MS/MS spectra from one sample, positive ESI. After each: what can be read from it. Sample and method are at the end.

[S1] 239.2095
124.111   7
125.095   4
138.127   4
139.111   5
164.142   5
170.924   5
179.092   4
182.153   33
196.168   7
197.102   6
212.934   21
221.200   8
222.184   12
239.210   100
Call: The ion is C14H27N2O+. It comes off at 130 s.
Peak assignments: 124.111 = C8H14N+; 125.095 = C8H13O+; 138.127 = C9H16N+; 139.111 = C9H15O+; 164.142 = C11H18N+ (C3H9NO lost); 182.153 = C11H20NO+ (C3H7N lost); 196.168 = C12H22NO+ (C2H5N lost); 221.200 = C14H25N2+ (H2O lost); 222.184 = C14H24NO+ (NH3 lost); 239.210 = precursor

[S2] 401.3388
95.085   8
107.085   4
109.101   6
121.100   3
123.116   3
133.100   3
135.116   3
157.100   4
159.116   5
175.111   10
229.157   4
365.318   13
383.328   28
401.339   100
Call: C27H45O2+; most likely C27H44O2 as [M+H]+. No structure assigned. Class: Steroids and steroid derivatives. It comes off at 146 s.
Peak assignments: 95.085 = C7H11+; 107.085 = C8H11+; 109.101 = C8H13+; 121.100 = C9H13+; 123.116 = C9H15+; 133.100 = C10H13+; 135.116 = C10H15+; 157.100 = C12H13+; 159.116 = C12H15+; 175.111 = C12H15O+; 229.157 = C16H21O+; 365.318 = C27H41+ (2 H2O lost); 383.328 = C27H43O+ (H2O lost); 401.339 = precursor
Chance of each structure for C27H44O2 [M+H]+: 15% CC(C)CCCC(C)C1CCC2C3CC(O)C4=CC(=O)CCC4(C)C3CCC12C; 8% CC(C)CCCC(C)C1CCC2C3CCC45OC4C(=O)CCC5(C)C3CCC12C; 7% CC(C)CCCC(C)C1CCC2C3C(O)CC4=CCC(=O)CC4(C)C3CCC12C; 70% not listed

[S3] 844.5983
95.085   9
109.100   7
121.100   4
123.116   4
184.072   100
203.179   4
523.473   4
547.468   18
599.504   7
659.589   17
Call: C46H87NO10P+; most likely C46H86NO10P as [M+H]+. No structure assigned. Class: Glycerophospholipids. It comes off at 176 s.
Peak assignments: 95.085 = C7H11+; 109.100 = C8H13+; 121.100 = C9H13+; 123.116 = C9H15+; 184.072 = C5H15NO4P+; 203.179 = C15H23+; 547.468 = C35H63O4+

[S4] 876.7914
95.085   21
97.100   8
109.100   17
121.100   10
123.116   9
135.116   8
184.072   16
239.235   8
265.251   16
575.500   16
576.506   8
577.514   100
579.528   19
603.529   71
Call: [M+NH4]+ of TG 52:2, C55H102O6 (rule-based lipid annotation). Only the total of carbons and double bonds is known. It comes off at 182 s.
Peak assignments: 95.085 = C7H11+; 97.100 = C7H13+; 109.100 = C8H13+; 121.100 = C9H13+; 123.116 = C9H15+; 135.116 = C10H15+; 239.235 = C16H31O+; 265.251 = C18H33O+; 575.500 = C37H67O4+; 577.514 = C37H69O4+; 603.529 = C39H71O4+

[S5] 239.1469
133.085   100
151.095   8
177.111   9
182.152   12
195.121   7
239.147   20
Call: Best structure, with high confidence: pentaethylene glycol, OCCOCCOCCOCCOCCO (C10H22O6, [M+H]+). Class: Organooxygen compounds. It comes off at 185 s.
Peak assignments: 133.085 = C6H13O3+ (piece *CCOCCOCCO); 151.095 = C6H15O4+ (piece *OCCOCCOCCO); 177.111 = C8H17O4+ (piece *CCOCCOCCOCCO); 195.121 = C8H19O5+ (C2H4O lost); 239.147 = precursor
Chance of each structure for C10H22O6 [M+H]+: 91% pentaethylene glycol, OCCOCCOCCOCCOCCO; 9% not listed

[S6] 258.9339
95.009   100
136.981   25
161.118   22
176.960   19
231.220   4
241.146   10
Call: Unknown. It comes off at 198 s.

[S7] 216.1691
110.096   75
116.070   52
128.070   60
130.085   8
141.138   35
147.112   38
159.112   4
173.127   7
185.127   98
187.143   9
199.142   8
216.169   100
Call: The ion is C10H22N3O2+. Class: Carboxylic acids and derivatives. It comes off at 215 s.
Peak assignments: 110.096 = C7H12N+; 116.070 = C5H10NO2+; 128.070 = C6H10NO2+ (C4H12N2 lost); 130.085 = C6H12NO2+ (C4H10N2 lost); 141.138 = C8H17N2+ (C2H5NO2 lost); 147.112 = C6H15N2O2+ (C4H7N lost); 159.112 = C7H15N2O2+ (C3H7N lost); 173.127 = C8H17N2O2+ (C2H5N lost); 185.127 = C9H17N2O2+ (CH5N lost); 187.143 = C9H19N2O2+ (CH3N lost); 199.142 = C10H19N2O2+ (NH3 lost); 216.169 = precursor

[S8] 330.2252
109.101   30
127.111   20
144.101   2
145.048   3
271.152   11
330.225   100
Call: The ion is C17H32NO5+. It comes off at 240 s.
Peak assignments: 109.101 = C8H13+; 127.111 = C8H15O+; 144.101 = C7H14NO2+; 145.048 = C6H9O4+; 271.152 = C14H23O5+ (C3H9N lost); 330.225 = precursor

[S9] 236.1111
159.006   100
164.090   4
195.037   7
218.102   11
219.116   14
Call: Not annotated. It comes off at 263 s.

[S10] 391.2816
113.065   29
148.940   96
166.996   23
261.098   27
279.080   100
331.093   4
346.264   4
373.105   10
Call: Not annotated. It comes off at 266 s.

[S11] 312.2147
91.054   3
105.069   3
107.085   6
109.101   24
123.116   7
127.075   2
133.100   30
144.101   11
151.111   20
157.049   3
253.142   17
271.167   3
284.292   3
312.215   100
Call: The ion is C17H30NO4+. Class: Fatty Acyls. It comes off at 270 s.
Peak assignments: 91.054 = C7H7+; 105.069 = C8H9+; 107.085 = C8H11+; 109.101 = C8H13+; 123.116 = C9H15+; 127.075 = C7H11O2+; 133.100 = C10H13+; 144.101 = C7H14NO2+; 151.111 = C10H15O+; 157.049 = C7H9O4+; 253.142 = C14H21O4+ (C3H9N lost); 312.215 = precursor

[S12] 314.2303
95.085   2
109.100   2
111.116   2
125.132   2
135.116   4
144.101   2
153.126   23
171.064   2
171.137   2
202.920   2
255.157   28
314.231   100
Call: The ion is C17H32NO4+. Class: Fatty Acyls. It comes off at 282 s.
Peak assignments: 95.085 = C7H11+; 109.100 = C8H13+; 111.116 = C8H15+; 125.132 = C9H17+; 135.116 = C10H15+; 144.101 = C7H14NO2+; 153.126 = C10H17O+; 171.064 = C8H11O4+; 171.137 = C10H19O2+; 255.157 = C14H23O4+ (C3H9N lost); 314.231 = precursor

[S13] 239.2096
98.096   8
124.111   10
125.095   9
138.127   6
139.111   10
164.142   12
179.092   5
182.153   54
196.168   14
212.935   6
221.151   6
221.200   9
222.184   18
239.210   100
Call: The ion is C14H27N2O+. It comes off at 288 s.
Peak assignments: 98.096 = C6H12N+; 124.111 = C8H14N+; 125.095 = C8H13O+; 138.127 = C9H16N+; 139.111 = C9H15O+; 164.142 = C11H18N+ (C3H9NO lost); 182.153 = C11H20NO+ (C3H7N lost); 196.168 = C12H22NO+ (C2H5N lost); 221.200 = C14H25N2+ (H2O lost); 222.184 = C14H24NO+ (NH3 lost); 239.210 = precursor

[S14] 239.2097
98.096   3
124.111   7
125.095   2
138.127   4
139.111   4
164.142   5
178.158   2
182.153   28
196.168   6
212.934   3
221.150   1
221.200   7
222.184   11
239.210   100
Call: C14H27N2O+; most likely C14H26N2O as [M+H]+. No structure assigned. It comes off at 347 s.
Peak assignments: 98.096 = C6H12N+; 124.111 = C8H14N+; 125.095 = C8H13O+; 138.127 = C9H16N+; 139.111 = C9H15O+; 164.142 = C11H18N+ (C3H9NO lost); 178.158 = C12H20N+ (C2H7NO lost); 182.153 = C11H20NO+ (C3H7N lost); 196.168 = C12H22NO+ (C2H5N lost); 221.200 = C14H25N2+ (H2O lost); 222.184 = C14H24NO+ (NH3 lost); 239.210 = precursor

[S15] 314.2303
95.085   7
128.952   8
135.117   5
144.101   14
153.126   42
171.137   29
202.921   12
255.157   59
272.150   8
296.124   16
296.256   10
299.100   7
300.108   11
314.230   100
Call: The ion is C17H32NO4+. Class: Fatty Acyls. It comes off at 349 s.
Peak assignments: 95.085 = C7H11+; 135.117 = C10H15+; 144.101 = C7H14NO2+; 153.126 = C10H17O+; 171.137 = C10H19O2+; 255.157 = C14H23O4+ (C3H9N lost); 314.230 = precursor

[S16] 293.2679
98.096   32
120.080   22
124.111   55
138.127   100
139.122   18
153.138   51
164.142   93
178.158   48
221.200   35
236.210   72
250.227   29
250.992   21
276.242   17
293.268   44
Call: C17H33N4+; most likely C17H32N4 as [M+H]+. No structure assigned. It comes off at 356 s.
Peak assignments: 98.096 = C6H12N+; 120.080 = C8H10N+; 124.111 = C8H14N+; 138.127 = C9H16N+; 139.122 = C8H15N2+; 153.138 = C9H17N2+; 164.142 = C11H18N+; 178.158 = C12H20N+; 221.200 = C14H25N2+ (C3H8N2 lost); 236.210 = C14H26N3+ (C3H7N lost); 250.227 = C15H28N3+ (C2H5N lost); 276.242 = C17H30N3+ (NH3 lost); 293.268 = precursor

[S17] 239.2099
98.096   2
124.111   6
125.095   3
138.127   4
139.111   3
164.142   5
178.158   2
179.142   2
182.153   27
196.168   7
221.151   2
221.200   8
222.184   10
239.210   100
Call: C14H27N2O+; most likely C14H26N2O as [M+H]+. No structure assigned. It comes off at 414 s.
Peak assignments: 98.096 = C6H12N+; 124.111 = C8H14N+; 125.095 = C8H13O+; 138.127 = C9H16N+; 139.111 = C9H15O+; 164.142 = C11H18N+ (C3H9NO lost); 178.158 = C12H20N+ (C2H7NO lost); 179.142 = C12H19O+ (C2H8N2 lost); 182.153 = C11H20NO+ (C3H7N lost); 196.168 = C12H22NO+ (C2H5N lost); 221.200 = C14H25N2+ (H2O lost); 222.184 = C14H24NO+ (NH3 lost); 239.210 = precursor

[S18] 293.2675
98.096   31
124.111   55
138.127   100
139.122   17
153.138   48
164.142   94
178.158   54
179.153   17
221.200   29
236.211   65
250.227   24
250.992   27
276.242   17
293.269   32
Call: C17H33N4+; most likely C17H32N4 as [M+H]+. No structure assigned. It comes off at 425 s.
Peak assignments: 98.096 = C6H12N+; 124.111 = C8H14N+; 138.127 = C9H16N+; 139.122 = C8H15N2+; 153.138 = C9H17N2+; 164.142 = C11H18N+; 178.158 = C12H20N+; 179.153 = C11H19N2+; 221.200 = C14H25N2+ (C3H8N2 lost); 236.211 = C14H26N3+ (C3H7N lost); 250.227 = C15H28N3+ (C2H5N lost); 276.242 = C17H30N3+ (NH3 lost); 293.269 = precursor

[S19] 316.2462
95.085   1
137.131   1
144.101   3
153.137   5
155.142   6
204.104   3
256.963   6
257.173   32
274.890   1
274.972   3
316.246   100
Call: The ion is C17H34NO4+. Class: Fatty Acyls. It comes off at 431 s.
Peak assignments: 95.085 = C7H11+; 137.131 = C10H17+; 144.101 = C7H14NO2+; 155.142 = C10H19O+; 257.173 = C14H25O4+ (C3H9N lost); 316.246 = precursor

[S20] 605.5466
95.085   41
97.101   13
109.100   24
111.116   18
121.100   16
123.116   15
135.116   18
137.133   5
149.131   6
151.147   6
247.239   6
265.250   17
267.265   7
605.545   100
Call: The ion is C39H73O4+. Class: Glycerolipids. It comes off at 438 s.
Peak assignments: 95.085 = C7H11+; 97.101 = C7H13+; 109.100 = C8H13+; 111.116 = C8H15+; 121.100 = C9H13+; 123.116 = C9H15+; 135.116 = C10H15+; 149.131 = C11H17+; 151.147 = C11H19+; 247.239 = C18H31+; 265.250 = C18H33O+; 605.545 = precursor

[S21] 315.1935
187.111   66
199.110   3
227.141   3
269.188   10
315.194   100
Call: [M+H]+ of 1,4a-dimethyl-9-oxo-7-propan-2-yl-3,4,10,10a-tetrahydro-2H-phenanthrene-1-carboxylic acid (C20H26O3); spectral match. OC(=O)C1(C)CCCC2(C)c3ccc(C(C)C)cc3C(=O)CC12. Class: Lipids and lipid-like molecules / Prenol lipids. It comes off at 448 s.
Peak assignments: 187.111 = C13H15O+; 199.110 = C14H15O+; 227.141 = C16H19O+ (C4H8O2 lost); 269.188 = C19H25O+ (CH2O2 lost); 315.194 = precursor

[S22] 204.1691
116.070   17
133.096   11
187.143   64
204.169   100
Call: The ion is C9H22N3O2+. It comes off at 460 s.
Peak assignments: 116.070 = C5H10NO2+ (C4H12N2 lost); 133.096 = C5H13N2O2+ (C4H9N lost); 187.143 = C9H19N2O2+ (NH3 lost); 204.169 = precursor
Chance of each structure for C9H21N3O2 [M+H]+: 10% methyl N-[3-(4-aminobutylamino)propyl]carbamate, COC(=O)NCCCNCCCCN; 3% NCCCNCCCCNC(=O)CO (in silico); 3% methyl N-[4-(3-aminopropylamino)butyl]carbamate, COC(=O)NCCCCNCCCN (in silico); 84% not listed

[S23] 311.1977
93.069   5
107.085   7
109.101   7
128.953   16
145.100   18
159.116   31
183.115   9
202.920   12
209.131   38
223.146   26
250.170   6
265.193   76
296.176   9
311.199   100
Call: The ion is C21H27O2+. It comes off at 475 s.
Peak assignments: 93.069 = C7H9+; 107.085 = C8H11+; 109.101 = C8H13+; 145.100 = C11H13+; 159.116 = C12H15+; 183.115 = C14H15+; 209.131 = C16H17+; 223.146 = C17H19+ (C4H8O2 lost); 265.193 = C20H25+ (CH2O2 lost); 296.176 = C20H24O2+•; 311.199 = precursor

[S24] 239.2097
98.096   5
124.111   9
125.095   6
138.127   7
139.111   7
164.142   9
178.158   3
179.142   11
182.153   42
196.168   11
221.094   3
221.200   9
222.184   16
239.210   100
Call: C14H27N2O+; most likely C14H26N2O as [M+H]+. No structure assigned. It comes off at 480 s.
Peak assignments: 98.096 = C6H12N+; 124.111 = C8H14N+; 125.095 = C8H13O+; 138.127 = C9H16N+; 139.111 = C9H15O+; 164.142 = C11H18N+ (C3H9NO lost); 178.158 = C12H20N+ (C2H7NO lost); 179.142 = C12H19O+ (C2H8N2 lost); 182.153 = C11H20NO+ (C3H7N lost); 196.168 = C12H22NO+ (C2H5N lost); 221.200 = C14H25N2+ (H2O lost); 222.184 = C14H24NO+ (NH3 lost); 239.210 = precursor

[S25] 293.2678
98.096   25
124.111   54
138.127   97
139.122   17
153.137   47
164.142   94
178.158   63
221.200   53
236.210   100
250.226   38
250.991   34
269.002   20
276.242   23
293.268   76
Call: C17H33N4+; most likely C17H32N4 as [M+H]+. No structure assigned. It comes off at 490 s.
Peak assignments: 98.096 = C6H12N+; 124.111 = C8H14N+; 138.127 = C9H16N+; 139.122 = C8H15N2+; 153.137 = C9H17N2+; 164.142 = C11H18N+; 178.158 = C12H20N+; 221.200 = C14H25N2+ (C3H8N2 lost); 236.210 = C14H26N3+ (C3H7N lost); 250.226 = C15H28N3+ (C2H5N lost); 276.242 = C17H30N3+ (NH3 lost); 293.268 = precursor

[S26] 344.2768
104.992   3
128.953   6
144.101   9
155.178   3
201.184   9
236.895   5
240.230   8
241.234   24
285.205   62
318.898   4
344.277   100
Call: The ion is C19H38NO4+. It comes off at 501 s.
Peak assignments: 144.101 = C7H14NO2+; 155.178 = C11H23+; 201.184 = C12H25O2+; 240.230 = C15H30NO+; 285.205 = C16H29O4+ (C3H9N lost); 344.277 = precursor

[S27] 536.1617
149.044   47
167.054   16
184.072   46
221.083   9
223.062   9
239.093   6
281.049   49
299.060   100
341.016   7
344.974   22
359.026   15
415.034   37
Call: Unassigned. It comes off at 535 s.

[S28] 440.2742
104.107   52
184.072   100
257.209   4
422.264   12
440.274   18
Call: [M+H]+ of LPC 12:0, C20H42NO7P (rule-based lipid annotation). It comes off at 563 s.
Peak assignments: 104.107 = C5H14NO+; 184.072 = C5H15NO4P+; 257.209 = C15H29O3+; 422.264 = C20H41NO6P+ (H2O lost); 440.274 = precursor

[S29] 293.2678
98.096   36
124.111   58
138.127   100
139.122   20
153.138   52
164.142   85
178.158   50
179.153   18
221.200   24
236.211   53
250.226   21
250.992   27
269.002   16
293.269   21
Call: C17H33N4+; most likely C17H32N4 as [M+H]+. No structure assigned. It comes off at 567 s.
Peak assignments: 98.096 = C6H12N+; 124.111 = C8H14N+; 138.127 = C9H16N+; 139.122 = C8H15N2+; 153.138 = C9H17N2+; 164.142 = C11H18N+; 178.158 = C12H20N+; 179.153 = C11H19N2+; 221.200 = C14H25N2+ (C3H8N2 lost); 236.211 = C14H26N3+ (C3H7N lost); 250.226 = C15H28N3+ (C2H5N lost); 293.269 = precursor

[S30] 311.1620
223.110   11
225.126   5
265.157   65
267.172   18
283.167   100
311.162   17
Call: The ion is C20H23O3+. It comes off at 615 s.
Peak assignments: 223.110 = C16H15O+ (C4H8O2 lost); 225.126 = C16H17O+ (C4H6O2 lost); 265.157 = C19H21O+ (CH2O2 lost); 267.172 = C19H23O+ (CO2 lost); 283.167 = C19H23O2+ (CO lost); 311.162 = precursor

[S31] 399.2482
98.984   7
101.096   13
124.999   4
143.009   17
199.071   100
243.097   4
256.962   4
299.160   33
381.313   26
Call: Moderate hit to Tri(butoxyethyl)phosphate, CCCCOCCOP(=O)(OCCOCCCC)OCCOCCCC; C18H39O7P as [M+H]+. The formula is firmer than the structure. Belongs to Organic phosphoric acids and derivatives. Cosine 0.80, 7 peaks. It comes off at 621 s.
Peak assignments: 98.984 = H4O4P+; 101.096 = C6H13O+; 124.999 = C2H6O4P+; 143.009 = C2H8O5P+; 199.071 = C6H16O5P+; 243.097 = C8H20O6P+; 299.160 = C12H28O6P+

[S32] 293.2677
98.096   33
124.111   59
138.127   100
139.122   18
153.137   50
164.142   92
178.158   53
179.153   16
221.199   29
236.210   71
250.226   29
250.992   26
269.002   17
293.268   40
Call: C17H33N4+; most likely C17H32N4 as [M+H]+. No structure assigned. It comes off at 648 s.
Peak assignments: 98.096 = C6H12N+; 124.111 = C8H14N+; 138.127 = C9H16N+; 139.122 = C8H15N2+; 153.137 = C9H17N2+; 164.142 = C11H18N+; 178.158 = C12H20N+; 179.153 = C11H19N2+; 221.199 = C14H25N2+ (C3H8N2 lost); 236.210 = C14H26N3+ (C3H7N lost); 250.226 = C15H28N3+ (C2H5N lost); 293.268 = precursor

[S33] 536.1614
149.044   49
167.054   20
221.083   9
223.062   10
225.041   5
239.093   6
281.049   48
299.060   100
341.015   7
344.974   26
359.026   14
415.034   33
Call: No confident match or formula. It comes off at 663 s.

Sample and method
Sample origin: Mus musculus
Sample metadata: method: LC-MS/MS lipidomics, HSS T3 column, Velos Orbitrap, positive mode; strain: C57BL/6J; material: lung
Dataset: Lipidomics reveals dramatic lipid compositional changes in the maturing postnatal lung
Tags: lipidomics, metabolomics, lung, development, proteomics
